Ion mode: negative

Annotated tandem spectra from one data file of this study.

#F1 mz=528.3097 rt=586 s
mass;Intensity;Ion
331.264;100.0;C22H35O2-
-> lysophosphatidylethanolamine; LPE 22:4; C27H48NO7P; [M-H]-.

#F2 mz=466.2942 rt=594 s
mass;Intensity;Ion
196.038;8.1;C5H11NO5P-
269.249;100.0;C17H33O2-
-> Level 3: LPE 17:0 | C22H46NO7P | [M-H]-. The spectrum gives chain length, not branching or attachment site.

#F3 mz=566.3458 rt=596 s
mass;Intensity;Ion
224.069;4.9;C7H15NO5P-
281.249;90.8;C18H33O2-
506.324;100.0;C25H49NO7P- loss of C2H4O2
-> Level 3: LPC 18:1 | C26H52NO7P | [M+HCOO]-.

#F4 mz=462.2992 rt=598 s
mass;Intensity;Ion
78.959;1.7;O3P-
140.012;12.6;C2H7NO4P-
152.996;1.1;
196.038;28.8;C5H11NO5P-
265.254;14.1;C18H33O-
401.246;5.1;C21H38O5P- loss of C2H7NO
462.298;100.0;precursor
-> Composition C23H45NO6P-; not identified further.

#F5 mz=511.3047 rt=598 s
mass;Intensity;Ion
152.996;9.5;C3H6O5P-
227.033;3.5;
283.264;100.0;C18H35O2-
511.309;30.7;precursor
-> Lipid: LPG 18:0 (C24H49O9P, [M-H]-).

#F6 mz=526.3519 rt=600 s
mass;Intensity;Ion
44.998;5.1;CHO2-
377.246;4.1;C19H38O5P-
466.329;100.0;C23H49NO6P- loss of C2H4O2
-> Likely formula C24H52NO6P ([M+HCOO]-, ion C25H53NO8P-).

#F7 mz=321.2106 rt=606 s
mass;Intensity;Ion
96.948;2.0;
96.960;11.3;HO4S-
277.219;1.2;
321.210;100.0;precursor
-> Likely formula C16H34O4S ([M-H]-, ion C16H33O4S-).
Possible structures for C16H34O4S [M-H]- (probability): Hexadecyl sulfate, CCCCCCCCCCCCCCCCOS(=O)(=O)O (0.23); 2-hexyldecyl hydrogen sulfate, CCCCCCCCC(CCCCCC)COS(=O)(=O)O (0.07); hexadecan-2-yl hydrogen sulfate, CCCCCCCCCCCCCCC(C)OS(=O)(=O)O (0.07); 7-methylpentadecyl hydrogen sulfate, CCCCCCCCC(C)CCCCCCOS(=O)(=O)O (0.06); hexadecan-8-yl hydrogen sulfate, CCCCCCCCC(CCCCCCC)OS(=O)(=O)O (0.06); something else (0.51)

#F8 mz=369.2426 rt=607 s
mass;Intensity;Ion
44.999;5.8;CHO2-
339.232;46.2;C23H31O2- loss of CH2O
351.233;23.2;C24H31O2- loss of H2O
369.243;100.0;precursor
-> Ion formula probably C24H33O3-.
